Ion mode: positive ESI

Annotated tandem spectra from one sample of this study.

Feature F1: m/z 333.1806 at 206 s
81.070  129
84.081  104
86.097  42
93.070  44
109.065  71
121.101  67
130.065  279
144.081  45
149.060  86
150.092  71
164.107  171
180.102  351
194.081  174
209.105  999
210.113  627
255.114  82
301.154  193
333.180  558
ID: Ion C18H25N2O4+; neutral C18H24N2O4, RDBE 8; structure open.
Annotated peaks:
- m/z 333.180 C18H25N2O4+ precursor
- m/z 301.154 C17H21N2O3+ (CH4O lost)
- m/z 255.114 C15H15N2O2+ (C3H10O2 lost)
- m/z 210.113 C11H16NO3+ (C7H9NO lost)
- m/z 209.105 C11H15NO3+•
- m/z 194.081 C10H12NO3+ (C8H13NO lost)
- m/z 180.102 C10H14NO2+ (C8H11NO2 lost)
- m/z 164.107 C10H14NO+ (C8H11NO3 lost)
- m/z 150.092 C9H12NO+ (C9H13NO3 lost)
- m/z 149.060 C9H9O2+ (C9H16N2O2 lost)
- m/z 144.081 C10H10N+ (C8H15NO4 lost)
- m/z 130.065 C9H8N+
- m/z 121.101 C9H13+
- m/z 109.065 C7H9O+
- m/z 93.070 C7H9+
- m/z 86.097 C5H12N+
- m/z 84.081 C5H10N+
- m/z 81.070 C6H9+

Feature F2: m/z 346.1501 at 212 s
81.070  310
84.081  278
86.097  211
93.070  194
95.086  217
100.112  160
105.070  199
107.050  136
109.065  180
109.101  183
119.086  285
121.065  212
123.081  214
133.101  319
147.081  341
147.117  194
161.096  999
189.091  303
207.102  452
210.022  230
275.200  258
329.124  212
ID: The ion is C15H24NO8+. Estimated probability 0.96.
Annotated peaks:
- m/z 329.124 C15H21O8+ (NH3 lost)
- m/z 207.102 C12H15O3+ (C3H9NO5 lost)
- m/z 189.091 C12H13O2+ (C3H11NO6 lost)
- m/z 161.096 C11H13O+ (C4H11NO7 lost)
- m/z 147.117 C11H15+ (C4H9NO8 lost)
- m/z 147.081 C10H11O+ (C5H13NO7 lost)
- m/z 133.101 C10H13+
- m/z 123.081 C8H11O+
- m/z 121.065 C8H9O+
- m/z 119.086 C9H11+
- m/z 109.101 C8H13+
- m/z 109.065 C7H9O+
- m/z 107.050 C7H7O+
- m/z 105.070 C8H9+
- m/z 95.086 C7H11+
- m/z 93.070 C7H9+
- m/z 81.070 C6H9+

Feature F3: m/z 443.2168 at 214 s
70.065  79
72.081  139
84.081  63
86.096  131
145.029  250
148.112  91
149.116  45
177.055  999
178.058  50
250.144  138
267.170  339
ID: The ion is C24H31N2O6+. Class: Cinnamic acids and derivatives. Estimated probability 0.95.
Annotated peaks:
- m/z 267.170 C14H23N2O3+ (C10H8O3 lost)
- m/z 250.144 C14H20NO3+ (C10H11NO3 lost)
- m/z 177.055 C10H9O3+
- m/z 148.112 C10H14N+
- m/z 145.029 C9H5O2+
- m/z 86.096 C5H12N+
- m/z 84.081 C5H10N+
- m/z 72.081 C4H10N+
- m/z 70.065 C4H8N+

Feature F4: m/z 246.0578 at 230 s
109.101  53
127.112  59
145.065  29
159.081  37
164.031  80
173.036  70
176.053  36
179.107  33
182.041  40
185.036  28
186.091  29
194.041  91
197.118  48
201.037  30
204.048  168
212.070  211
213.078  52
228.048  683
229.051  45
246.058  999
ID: C13H12NO2S+; most likely C13H11NO2S as [M+H]+. No structure assigned. Estimated probability 0.93.
Annotated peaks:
- m/z 246.058 C13H12NO2S+ precursor
- m/z 228.048 C13H10NOS+ (H2O lost)
- m/z 212.070 C13H10NO2+ (H2S lost)
- m/z 204.048 C11H10NOS+ (C2H2O lost)
- m/z 201.037 C12H9OS+ (CH3NO lost)
- m/z 186.091 C12H12NO+ (COS lost)
- m/z 176.053 C10H10NS+ (C3H2O2 lost)
- m/z 159.081 C11H11O+ (C2HNOS lost)
- m/z 145.065 C10H9O+ (C3H3NOS lost)

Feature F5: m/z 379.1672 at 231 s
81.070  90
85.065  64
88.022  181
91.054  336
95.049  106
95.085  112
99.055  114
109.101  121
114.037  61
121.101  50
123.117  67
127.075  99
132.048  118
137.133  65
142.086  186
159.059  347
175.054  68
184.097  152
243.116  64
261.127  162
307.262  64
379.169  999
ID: The ion is C19H27N2O4S+. Estimated probability 0.91.
Annotated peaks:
- m/z 379.169 C19H27N2O4S+ precursor
- m/z 261.127 C11H21N2O3S+ (C8H6O lost)
- m/z 243.116 C11H19N2O2S+ (C8H8O2 lost)
- m/z 184.097 C9H14NO3+ (C10H13NOS lost)
- m/z 159.059 C6H11N2OS+
- m/z 142.086 C7H12NO2+
- m/z 137.133 C10H17+
- m/z 132.048 C5H10NOS+
- m/z 127.075 C7H11O2+
- m/z 123.117 C9H15+
- m/z 121.101 C9H13+
- m/z 114.037 C5H8NS+
- m/z 109.101 C8H13+
- m/z 99.055 C4H7N2O+
- m/z 95.085 C7H11+
- m/z 95.049 C6H7O+
- m/z 91.054 C7H7+
- m/z 88.022 C3H6NS+
- m/z 85.065 C5H9O+
- m/z 81.070 C6H9+
Candidates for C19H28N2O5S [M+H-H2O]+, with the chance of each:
- CC(C)(CO)C(O)C(=O)NCCC(=O)NCCSC(=O)Cc1ccccc1 (in silico) 0.13
- none of these 0.87

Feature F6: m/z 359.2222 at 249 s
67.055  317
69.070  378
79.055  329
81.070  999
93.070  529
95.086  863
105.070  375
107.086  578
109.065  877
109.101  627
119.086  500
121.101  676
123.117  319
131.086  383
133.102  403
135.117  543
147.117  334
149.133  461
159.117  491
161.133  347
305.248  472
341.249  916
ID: The ion is C22H31O4+. Estimated probability 0.99.
Annotated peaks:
- m/z 161.133 C12H17+ (C10H14O4 lost)
- m/z 159.117 C12H15+
- m/z 149.133 C11H17+
- m/z 147.117 C11H15+
- m/z 135.117 C10H15+
- m/z 133.102 C10H13+
- m/z 131.086 C10H11+
- m/z 123.117 C9H15+
- m/z 121.101 C9H13+
- m/z 119.086 C9H11+
- m/z 109.101 C8H13+
- m/z 109.065 C7H9O+
- m/z 107.086 C8H11+
- m/z 105.070 C8H9+
- m/z 95.086 C7H11+
- m/z 93.070 C7H9+
- m/z 81.070 C6H9+
- m/z 79.055 C6H7+
- m/z 69.070 C5H9+
- m/z 67.055 C5H7+

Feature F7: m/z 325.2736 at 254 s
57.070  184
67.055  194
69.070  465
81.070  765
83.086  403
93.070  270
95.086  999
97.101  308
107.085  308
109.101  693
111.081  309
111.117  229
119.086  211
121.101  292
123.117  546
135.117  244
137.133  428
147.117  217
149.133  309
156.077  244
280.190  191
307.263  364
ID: The ion is C20H37O3+. Estimated probability 0.99.
Annotated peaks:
- m/z 307.263 C20H35O2+ (H2O lost)
- m/z 149.133 C11H17+ (C9H20O3 lost)
- m/z 147.117 C11H15+ (C9H22O3 lost)
- m/z 137.133 C10H17+ (C10H20O3 lost)
- m/z 135.117 C10H15+ (C10H22O3 lost)
- m/z 123.117 C9H15+
- m/z 121.101 C9H13+
- m/z 119.086 C9H11+
- m/z 111.117 C8H15+
- m/z 111.081 C7H11O+
- m/z 109.101 C8H13+
- m/z 107.085 C8H11+
- m/z 97.101 C7H13+
- m/z 95.086 C7H11+
- m/z 93.070 C7H9+
- m/z 83.086 C6H11+
- m/z 81.070 C6H9+
- m/z 69.070 C5H9+
- m/z 67.055 C5H7+
- m/z 57.070 C4H9+

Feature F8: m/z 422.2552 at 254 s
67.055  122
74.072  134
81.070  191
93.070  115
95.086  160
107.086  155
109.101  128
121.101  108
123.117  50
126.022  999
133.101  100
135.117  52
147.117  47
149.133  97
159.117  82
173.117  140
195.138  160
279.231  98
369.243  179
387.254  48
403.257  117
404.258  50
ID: C20H40NO6S+; most likely C20H39NO6S as [M+H]+. No structure assigned. Class: Fatty Acyls. Estimated probability 0.84.
Annotated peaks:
- m/z 279.231 C18H31O2+ (C2H9NO4S lost)
- m/z 195.138 C12H19O2+
- m/z 173.117 C9H17O3+
- m/z 159.117 C12H15+
- m/z 149.133 C11H17+
- m/z 147.117 C11H15+
- m/z 135.117 C10H15+
- m/z 133.101 C10H13+
- m/z 126.022 C2H8NO3S+
- m/z 123.117 C9H15+
- m/z 121.101 C9H13+
- m/z 109.101 C8H13+
- m/z 107.086 C8H11+
- m/z 95.086 C7H11+
- m/z 93.070 C7H9+
- m/z 81.070 C6H9+
- m/z 67.055 C5H7+
Candidates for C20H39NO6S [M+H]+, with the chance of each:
- O=C(CCCCCCCC1OC1CCCCCCCCO)NCCS(=O)(=O)O (in silico) 0.04
- none of these 0.96

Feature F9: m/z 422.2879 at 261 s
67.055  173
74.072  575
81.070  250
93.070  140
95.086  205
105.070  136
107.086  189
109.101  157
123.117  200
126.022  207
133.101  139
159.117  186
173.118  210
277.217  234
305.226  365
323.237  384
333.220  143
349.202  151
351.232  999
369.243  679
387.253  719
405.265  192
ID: C24H40NO5+; most likely C24H36O5 as [M+NH4]+. No structure assigned. Class: Steroids and steroid derivatives. Estimated probability 0.94.
Annotated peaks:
- m/z 405.265 C24H37O5+ (NH3 lost)
- m/z 387.253 C24H35O4+ (H2O + NH3 lost)
- m/z 369.243 C24H33O3+ (2 H2O + NH3 lost)
- m/z 351.232 C24H31O2+ (H9NO3 lost)
- m/z 349.202 C20H29O5+ (C4H11N lost)
- m/z 333.220 C24H29O+ (H11NO4 lost)
- m/z 323.237 C23H31O+ (CH9NO4 lost)
- m/z 305.226 C23H29+ (CH11NO5 lost)
- m/z 277.217 C18H29O2+ (C6H11NO3 lost)
- m/z 173.118 C9H17O3+
- m/z 159.117 C12H15+
- m/z 133.101 C10H13+
- m/z 123.117 C9H15+
- m/z 109.101 C8H13+
- m/z 107.086 C8H11+
- m/z 105.070 C8H9+
- m/z 95.086 C7H11+
- m/z 93.070 C7H9+
- m/z 81.070 C6H9+
- m/z 67.055 C5H7+
Candidates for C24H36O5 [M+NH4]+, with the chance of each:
- 3a-7,12-diketo-cholanic-acid, CC(CCC(=O)O)C1CCC2C3C(=O)CC4CC(O)CCC4(C)C3CC(=O)C12C 0.08
- 3alpha,11-Dihydroxy-12-oxo-5beta-chol-9(11)-en-24-oic Acid, CC(CCC(=O)O)C1CCC2C3CCC4CC(O)CCC4(C)C3=C(O)C(=O)C12C 0.04
- none of these 0.88

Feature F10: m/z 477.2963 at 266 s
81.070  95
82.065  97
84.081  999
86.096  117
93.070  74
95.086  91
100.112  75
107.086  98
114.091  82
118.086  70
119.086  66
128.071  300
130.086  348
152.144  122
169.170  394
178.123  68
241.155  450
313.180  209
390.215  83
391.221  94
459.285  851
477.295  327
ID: The ion is C26H41N2O6+. Estimated probability 0.98.
Annotated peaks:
- m/z 477.295 C26H41N2O6+ precursor
- m/z 459.285 C26H39N2O5+ (H2O lost)
- m/z 313.180 C20H25O3+ (C6H16N2O3 lost)
- m/z 241.155 C12H21N2O3+
- m/z 178.123 C11H16NO+
- m/z 169.170 C10H21N2+
- m/z 152.144 C10H18N+
- m/z 130.086 C6H12NO2+
- m/z 128.071 C6H10NO2+
- m/z 119.086 C9H11+
- m/z 118.086 C5H12NO2+
- m/z 114.091 C6H12NO+
- m/z 107.086 C8H11+
- m/z 100.112 C6H14N+
- m/z 95.086 C7H11+
- m/z 93.070 C7H9+
- m/z 86.096 C5H12N+
- m/z 84.081 C5H10N+
- m/z 82.065 C5H8N+
- m/z 81.070 C6H9+

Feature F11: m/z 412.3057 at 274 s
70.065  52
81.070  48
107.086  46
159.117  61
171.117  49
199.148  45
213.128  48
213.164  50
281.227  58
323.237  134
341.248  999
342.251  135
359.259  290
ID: The ion is C23H42NO5+. Class: Steroids and steroid derivatives. Estimated probability 1.00.
Annotated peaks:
- m/z 359.259 C23H35O3+ (2 H2O + NH3 lost)
- m/z 341.248 C23H33O2+ (H9NO3 lost)
- m/z 323.237 C23H31O+ (H11NO4 lost)
- m/z 281.227 C21H29+ (C2H13NO5 lost)
- m/z 213.164 C16H21+ (C7H21NO5 lost)
- m/z 213.128 C15H17O+ (C8H25NO4 lost)
- m/z 199.148 C15H19+
- m/z 171.117 C13H15+
- m/z 159.117 C12H15+
- m/z 107.086 C8H11+
- m/z 81.070 C6H9+

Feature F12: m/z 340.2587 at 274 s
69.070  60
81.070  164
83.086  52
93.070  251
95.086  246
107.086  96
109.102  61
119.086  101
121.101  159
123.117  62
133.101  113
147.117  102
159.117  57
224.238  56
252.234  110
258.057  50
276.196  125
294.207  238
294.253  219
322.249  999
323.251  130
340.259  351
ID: C18H34N3O3+; most likely C18H33N3O3 as [M+H]+. No structure assigned. Estimated probability 0.93.
Annotated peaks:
- m/z 340.259 C18H34N3O3+ precursor
- m/z 322.249 C18H32N3O2+ (H2O lost)
- m/z 294.253 C17H32N3O+ (CH2O2 lost)
- m/z 294.207 C17H28NO3+ (CH6N2 lost)
- m/z 276.196 C17H26NO2+ (CH8N2O lost)
- m/z 252.234 C16H30NO+ (C2H4N2O2 lost)
- m/z 224.238 C15H30N+ (C3H4N2O3 lost)
- m/z 159.117 C12H15+ (C6H19N3O3 lost)
- m/z 147.117 C11H15+ (C7H19N3O3 lost)
- m/z 133.101 C10H13+
- m/z 123.117 C9H15+
- m/z 121.101 C9H13+
- m/z 119.086 C9H11+
- m/z 109.102 C8H13+
- m/z 107.086 C8H11+
- m/z 95.086 C7H11+
- m/z 93.070 C7H9+
- m/z 83.086 C6H11+
- m/z 81.070 C6H9+
- m/z 69.070 C5H9+

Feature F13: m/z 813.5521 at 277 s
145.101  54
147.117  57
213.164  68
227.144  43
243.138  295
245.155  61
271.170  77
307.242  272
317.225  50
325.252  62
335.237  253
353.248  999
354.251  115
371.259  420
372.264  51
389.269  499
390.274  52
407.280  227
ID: The ion is C48H77O10+. Class: Steroids and steroid derivatives. Estimated probability 1.00.
Annotated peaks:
- m/z 407.280 C24H39O5+
- m/z 389.269 C24H37O4+
- m/z 371.259 C24H35O3+
- m/z 353.248 C24H33O2+
- m/z 335.237 C24H31O+
- m/z 325.252 C23H33O+
- m/z 317.225 C24H29+
- m/z 307.242 C23H31+
- m/z 271.170 C18H23O2+
- m/z 245.155 C16H21O2+
- m/z 243.138 C16H19O2+
- m/z 227.144 C16H19O+
- m/z 213.164 C16H21+
- m/z 147.117 C11H15+
- m/z 145.101 C11H13+

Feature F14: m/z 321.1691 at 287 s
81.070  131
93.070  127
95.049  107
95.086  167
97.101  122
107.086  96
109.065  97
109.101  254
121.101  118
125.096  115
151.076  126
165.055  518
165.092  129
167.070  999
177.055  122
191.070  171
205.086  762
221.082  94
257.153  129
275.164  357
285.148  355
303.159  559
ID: The ion is C18H25O5+. Estimated probability 0.93.
Annotated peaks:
- m/z 303.159 C18H23O4+ (H2O lost)
- m/z 285.148 C18H21O3+ (2 H2O lost)
- m/z 275.164 C17H23O3+ (CH2O2 lost)
- m/z 257.153 C17H21O2+ (CH2O2 + H2O lost)
- m/z 221.082 C12H13O4+ (C6H12O lost)
- m/z 205.086 C12H13O3+ (C6H12O2 lost)
- m/z 191.070 C11H11O3+ (C7H14O2 lost)
- m/z 177.055 C10H9O3+ (C8H16O2 lost)
- m/z 167.070 C9H11O3+ (C9H14O2 lost)
- m/z 165.092 C10H13O2+ (C8H12O3 lost)
- m/z 165.055 C9H9O3+ (C9H16O2 lost)
- m/z 151.076 C9H11O2+ (C9H14O3 lost)
- m/z 125.096 C8H13O+ (C10H12O4 lost)
- m/z 121.101 C9H13+
- m/z 109.101 C8H13+
- m/z 109.065 C7H9O+
- m/z 107.086 C8H11+
- m/z 97.101 C7H13+
- m/z 95.086 C7H11+
- m/z 95.049 C6H7O+
- m/z 93.070 C7H9+
- m/z 81.070 C6H9+

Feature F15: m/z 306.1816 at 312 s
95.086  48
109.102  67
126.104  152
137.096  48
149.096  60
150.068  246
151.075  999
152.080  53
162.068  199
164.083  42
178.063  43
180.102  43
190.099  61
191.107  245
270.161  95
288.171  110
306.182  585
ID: Level 4: C16H23N3O3 | [M+H]+.
Annotated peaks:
- m/z 306.182 C16H24N3O3+ precursor
- m/z 288.171 C16H22N3O2+ (H2O lost)
- m/z 270.161 C16H20N3O+ (2 H2O lost)
- m/z 191.107 C12H15O2+ (C4H9N3O lost)
- m/z 180.102 C10H14NO2+ (C6H10N2O lost)
- m/z 164.083 C8H10N3O+ (C8H14O2 lost)
- m/z 162.068 C10H10O2+•
- m/z 151.075 C9H11O2+ (C7H13N3O lost)
- m/z 150.068 C9H10O2+•
- m/z 149.096 C10H13O+ (C6H11N3O2 lost)
- m/z 137.096 C9H13O+ (C7H11N3O2 lost)
- m/z 109.102 C8H13+ (C8H11N3O3 lost)
- m/z 95.086 C7H11+

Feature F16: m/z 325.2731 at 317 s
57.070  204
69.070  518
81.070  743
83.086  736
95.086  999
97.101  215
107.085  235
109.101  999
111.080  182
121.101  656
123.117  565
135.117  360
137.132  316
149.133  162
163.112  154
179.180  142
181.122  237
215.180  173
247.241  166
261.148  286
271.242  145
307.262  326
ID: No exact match. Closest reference: FA 16:1 ([M+H]+ 255.2319), shifted by +70.0419 (+C4H6O). So [M+H]+ of C20H36O3. The scaffold is a hypothesis.
Annotated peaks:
- m/z 307.262 C20H35O2+ (H2O lost)
- m/z 181.122 C11H17O2+ (C9H20O lost)
- m/z 163.112 C11H15O+ (C9H22O2 lost)
- m/z 149.133 C11H17+ (C9H20O3 lost)
- m/z 137.132 C10H17+ (C10H20O3 lost)
- m/z 135.117 C10H15+ (C10H22O3 lost)
- m/z 123.117 C9H15+
- m/z 121.101 C9H13+
- m/z 111.080 C7H11O+
- m/z 109.101 C8H13+
- m/z 107.085 C8H11+
- m/z 97.101 C7H13+
- m/z 95.086 C7H11+
- m/z 83.086 C6H11+
- m/z 81.070 C6H9+
- m/z 69.070 C5H9+
- m/z 57.070 C4H9+

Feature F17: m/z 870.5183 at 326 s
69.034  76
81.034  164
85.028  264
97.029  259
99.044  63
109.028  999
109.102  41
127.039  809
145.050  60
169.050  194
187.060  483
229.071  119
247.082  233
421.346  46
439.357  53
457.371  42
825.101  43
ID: C45H76NO15+; most likely C45H72O15 as [M+NH4]+. No structure assigned. Class: Prenol lipids. Estimated probability 0.91.
Annotated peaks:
- m/z 439.357 C30H47O2+
- m/z 421.346 C30H45O+
- m/z 247.082 C10H15O7+
- m/z 229.071 C10H13O6+
- m/z 187.060 C8H11O5+
- m/z 169.050 C8H9O4+
- m/z 145.050 C6H9O4+
- m/z 127.039 C6H7O3+
- m/z 109.102 C8H13+
- m/z 109.028 C6H5O2+
- m/z 99.044 C5H7O2+
- m/z 97.029 C5H5O2+
- m/z 85.028 C4H5O2+
- m/z 81.034 C5H5O+
- m/z 69.034 C4H5O+

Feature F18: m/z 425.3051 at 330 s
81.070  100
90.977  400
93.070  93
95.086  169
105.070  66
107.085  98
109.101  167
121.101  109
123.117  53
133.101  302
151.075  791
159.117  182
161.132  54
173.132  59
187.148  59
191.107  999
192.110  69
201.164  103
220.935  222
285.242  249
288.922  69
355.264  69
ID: The ion is C28H41O3+. Estimated probability 0.99.
Annotated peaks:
- m/z 355.264 C24H35O2+ (C4H6O lost)
- m/z 285.242 C17H33O3+ (C11H8 lost)
- m/z 201.164 C15H21+
- m/z 191.107 C12H15O2+
- m/z 187.148 C14H19+
- m/z 173.132 C13H17+
- m/z 161.132 C12H17+
- m/z 159.117 C12H15+
- m/z 151.075 C9H11O2+
- m/z 133.101 C10H13+
- m/z 123.117 C9H15+
- m/z 121.101 C9H13+
- m/z 109.101 C8H13+
- m/z 107.085 C8H11+
- m/z 105.070 C8H9+
- m/z 95.086 C7H11+
- m/z 93.070 C7H9+
- m/z 81.070 C6H9+

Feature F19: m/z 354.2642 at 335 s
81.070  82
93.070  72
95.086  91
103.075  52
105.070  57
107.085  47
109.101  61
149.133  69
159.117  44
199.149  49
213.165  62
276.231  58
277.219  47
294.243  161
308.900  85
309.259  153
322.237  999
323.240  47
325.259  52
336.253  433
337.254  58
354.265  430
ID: The ion is C20H36NO4+. Estimated probability 1.00.
Annotated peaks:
- m/z 354.265 C20H36NO4+ precursor
- m/z 336.253 C20H34NO3+ (H2O lost)
- m/z 322.237 C19H32NO3+ (CH4O lost)
- m/z 294.243 C18H32NO2+ (C2H4O2 lost)
- m/z 276.231 C18H30NO+ (C2H6O3 lost)
- m/z 159.117 C12H15+ (C8H21NO4 lost)
- m/z 149.133 C11H17+
- m/z 109.101 C8H13+
- m/z 107.085 C8H11+
- m/z 105.070 C8H9+
- m/z 103.075 C5H11O2+
- m/z 95.086 C7H11+
- m/z 93.070 C7H9+
- m/z 81.070 C6H9+

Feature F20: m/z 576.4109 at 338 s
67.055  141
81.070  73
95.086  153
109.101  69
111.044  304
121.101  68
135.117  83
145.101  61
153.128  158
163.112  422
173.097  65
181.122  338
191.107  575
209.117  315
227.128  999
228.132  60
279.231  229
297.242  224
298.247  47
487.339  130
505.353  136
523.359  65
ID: C30H58NO9+; most likely C30H54O9 as [M+NH4]+. No structure assigned. Estimated probability 0.97.
Annotated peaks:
- m/z 505.353 C30H49O6+ (H9NO3 lost)
- m/z 297.242 C18H33O3+
- m/z 279.231 C18H31O2+
- m/z 227.128 C12H19O4+
- m/z 209.117 C12H17O3+
- m/z 191.107 C12H15O2+
- m/z 181.122 C11H17O2+
- m/z 173.097 C12H13O+
- m/z 163.112 C11H15O+
- m/z 153.128 C10H17O+
- m/z 145.101 C11H13+
- m/z 135.117 C10H15+
- m/z 121.101 C9H13+
- m/z 111.044 C6H7O2+
- m/z 109.101 C8H13+
- m/z 95.086 C7H11+
- m/z 81.070 C6H9+
- m/z 67.055 C5H7+

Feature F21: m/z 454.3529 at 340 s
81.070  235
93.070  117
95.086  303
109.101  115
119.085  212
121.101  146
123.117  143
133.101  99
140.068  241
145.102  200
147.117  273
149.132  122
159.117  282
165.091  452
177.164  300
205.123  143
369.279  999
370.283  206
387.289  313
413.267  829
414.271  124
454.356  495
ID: C26H48NO5+; most likely C26H44O5 as [M+NH4]+. No structure assigned. Estimated probability 0.92.
Annotated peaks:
- m/z 454.356 C26H48NO5+ precursor
- m/z 387.289 C25H39O3+ (CH9NO2 lost)
- m/z 369.279 C25H37O2+ (CH11NO3 lost)
- m/z 205.123 C13H17O2+
- m/z 177.164 C13H21+
- m/z 165.091 C10H13O2+
- m/z 159.117 C12H15+
- m/z 149.132 C11H17+
- m/z 147.117 C11H15+
- m/z 145.102 C11H13+
- m/z 133.101 C10H13+
- m/z 123.117 C9H15+
- m/z 121.101 C9H13+
- m/z 119.085 C9H11+
- m/z 109.101 C8H13+
- m/z 95.086 C7H11+
- m/z 93.070 C7H9+
- m/z 81.070 C6H9+

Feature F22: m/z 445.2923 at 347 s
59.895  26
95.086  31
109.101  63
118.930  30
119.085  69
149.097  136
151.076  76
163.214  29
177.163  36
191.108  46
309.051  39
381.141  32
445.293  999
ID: The ion is C25H42NaO5+. Another ion of the same compound would help confirm this. Estimated probability 0.96.
Annotated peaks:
- m/z 445.293 C25H42NaO5+ precursor
- m/z 191.108 C12H15O2+
- m/z 151.076 C9H11O2+
- m/z 149.097 C10H13O+
- m/z 119.085 C9H11+
- m/z 109.101 C8H13+
- m/z 95.086 C7H11+

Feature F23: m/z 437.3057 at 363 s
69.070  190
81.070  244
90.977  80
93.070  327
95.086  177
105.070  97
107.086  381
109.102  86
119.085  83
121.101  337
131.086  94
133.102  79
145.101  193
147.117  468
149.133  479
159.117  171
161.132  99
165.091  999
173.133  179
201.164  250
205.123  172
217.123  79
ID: The ion is C29H41O3+. Estimated probability 0.99.
Annotated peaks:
- m/z 217.123 C14H17O2+
- m/z 205.123 C13H17O2+
- m/z 201.164 C15H21+
- m/z 173.133 C13H17+
- m/z 165.091 C10H13O2+
- m/z 161.132 C12H17+
- m/z 159.117 C12H15+
- m/z 149.133 C11H17+
- m/z 147.117 C11H15+
- m/z 145.101 C11H13+
- m/z 133.102 C10H13+
- m/z 131.086 C10H11+
- m/z 121.101 C9H13+
- m/z 119.085 C9H11+
- m/z 109.102 C8H13+
- m/z 107.086 C8H11+
- m/z 105.070 C8H9+
- m/z 95.086 C7H11+
- m/z 93.070 C7H9+
- m/z 81.070 C6H9+
- m/z 69.070 C5H9+

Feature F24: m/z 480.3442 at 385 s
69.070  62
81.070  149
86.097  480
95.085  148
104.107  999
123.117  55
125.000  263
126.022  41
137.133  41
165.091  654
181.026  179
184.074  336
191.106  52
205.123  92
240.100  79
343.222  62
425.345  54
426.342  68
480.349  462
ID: C24H51NO6P+; most likely C24H50NO6P as [M+H]+. No structure assigned. Class: Glycerophospholipids. Estimated probability 0.97.
Annotated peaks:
- m/z 480.349 C24H51NO6P+ precursor
- m/z 240.100 C8H19NO5P+
- m/z 205.123 C13H17O2+
- m/z 184.074 C5H15NO4P+
- m/z 181.026 C5H10O5P+
- m/z 165.091 C10H13O2+
- m/z 137.133 C10H17+
- m/z 125.000 C2H6O4P+
- m/z 123.117 C9H15+
- m/z 104.107 C5H14NO+
- m/z 95.085 C7H11+
- m/z 86.097 C5H12N+
- m/z 81.070 C6H9+
- m/z 69.070 C5H9+

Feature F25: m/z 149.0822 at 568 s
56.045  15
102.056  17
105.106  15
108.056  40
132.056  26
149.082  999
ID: The ion is C7H9N4+. Estimated probability 0.99.
Annotated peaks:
- m/z 149.082 C7H9N4+ precursor
- m/z 132.056 C7H6N3+ (NH3 lost)
- m/z 108.056 C5H6N3+ (C2H3N lost)
